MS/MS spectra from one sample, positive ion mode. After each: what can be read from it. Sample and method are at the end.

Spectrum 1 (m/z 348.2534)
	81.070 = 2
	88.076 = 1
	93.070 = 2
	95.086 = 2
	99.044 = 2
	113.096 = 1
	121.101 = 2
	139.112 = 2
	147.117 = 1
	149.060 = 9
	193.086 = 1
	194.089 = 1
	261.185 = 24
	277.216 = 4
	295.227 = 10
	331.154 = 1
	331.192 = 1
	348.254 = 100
Assigned ions: 295.227 C18H31O3+, 277.216 C18H29O2+, 261.185 C17H25O2+, 149.060 C9H9O2+, 121.101 C9H13+, 99.044 C5H7O2+. Ion formula C21H34NO3+; adduct and structure open. Confidence 0.99. RT 8.2 min.

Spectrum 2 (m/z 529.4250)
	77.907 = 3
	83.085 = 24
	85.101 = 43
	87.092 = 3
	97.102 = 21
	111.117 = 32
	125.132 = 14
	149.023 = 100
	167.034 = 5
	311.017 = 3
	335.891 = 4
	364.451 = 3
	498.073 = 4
Fragment formulas: 149.023 C8H5O3+, 111.117 C8H15+, 85.101 C6H13+, 83.085 C6H11+. Ion formula C34H57O4+; adduct and structure open. Likely class: Benzene and substituted derivatives. Confidence 1.00. RT 12.9 min.

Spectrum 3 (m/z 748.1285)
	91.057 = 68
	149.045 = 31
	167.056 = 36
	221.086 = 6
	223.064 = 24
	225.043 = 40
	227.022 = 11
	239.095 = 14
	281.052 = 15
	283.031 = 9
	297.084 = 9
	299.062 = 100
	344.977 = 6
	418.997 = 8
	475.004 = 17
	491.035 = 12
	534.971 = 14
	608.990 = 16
Not annotated. RT 11.7 min.

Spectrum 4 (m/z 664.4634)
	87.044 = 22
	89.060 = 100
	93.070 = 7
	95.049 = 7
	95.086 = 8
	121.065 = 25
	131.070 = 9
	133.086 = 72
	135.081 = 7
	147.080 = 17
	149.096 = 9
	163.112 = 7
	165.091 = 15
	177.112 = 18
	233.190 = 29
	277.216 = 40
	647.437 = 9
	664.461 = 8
C34H66NO11+; most likely C34H62O11 as [M+NH4]+. No structure assigned. Confidence 0.95. RT 10.5 min.
Possible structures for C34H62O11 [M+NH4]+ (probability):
- 0.48 Oxtoxynol-10, CC(C)(C)CC(C)(C)c1ccc(OCCOCCOCCOCCOCCOCCOCCOCCOCCOCCO)cc1
- 0.10 CCCCCCCCc1ccc(OCCOCCOCCOCCOCCOCCOCCOCCOCCOCCO)cc1
- 0.42 something else

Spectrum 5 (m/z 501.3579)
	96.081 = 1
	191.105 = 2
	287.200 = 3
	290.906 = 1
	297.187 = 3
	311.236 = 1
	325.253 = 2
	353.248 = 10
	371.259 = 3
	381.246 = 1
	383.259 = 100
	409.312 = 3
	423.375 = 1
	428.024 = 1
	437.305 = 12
Fragments: 437.305 C29H41O3+, 383.259 C25H35O3+, 353.248 C24H33O2+. Ion formula C31H49O5+; adduct and structure open. Confidence 0.95. RT 11.9 min.

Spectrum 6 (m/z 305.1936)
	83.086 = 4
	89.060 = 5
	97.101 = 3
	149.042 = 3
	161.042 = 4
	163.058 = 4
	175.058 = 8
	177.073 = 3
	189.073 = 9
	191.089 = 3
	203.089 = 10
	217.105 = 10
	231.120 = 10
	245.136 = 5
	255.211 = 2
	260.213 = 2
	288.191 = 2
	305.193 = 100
The ion is best explained as C19H29OS+. RT 10.7 min.

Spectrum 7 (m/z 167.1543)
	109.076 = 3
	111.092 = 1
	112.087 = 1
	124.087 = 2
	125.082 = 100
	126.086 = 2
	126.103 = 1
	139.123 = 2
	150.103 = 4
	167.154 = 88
No annotation. RT 11.8 min.

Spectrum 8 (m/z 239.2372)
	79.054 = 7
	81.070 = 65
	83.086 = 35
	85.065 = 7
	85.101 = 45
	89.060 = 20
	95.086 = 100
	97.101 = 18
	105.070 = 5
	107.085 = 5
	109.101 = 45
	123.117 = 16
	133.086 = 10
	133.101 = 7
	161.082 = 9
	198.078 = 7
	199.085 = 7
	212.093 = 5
Ion formula C16H31O+; adduct and structure open. Likely class: Fatty Acyls. Confidence 1.00. RT 11.5 min.

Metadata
Source given for the study: environmental samples
MS platform: Q Exactive
Study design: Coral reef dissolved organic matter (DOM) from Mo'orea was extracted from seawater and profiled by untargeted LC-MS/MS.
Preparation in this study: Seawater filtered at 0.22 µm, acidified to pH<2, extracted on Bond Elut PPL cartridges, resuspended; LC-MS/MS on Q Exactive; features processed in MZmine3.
Method: Q Exactive LC-MS/MS, PPL extract
Setting: coral reef, Mo'orea
Material: seawater DOM (PPL extract)
Dataset: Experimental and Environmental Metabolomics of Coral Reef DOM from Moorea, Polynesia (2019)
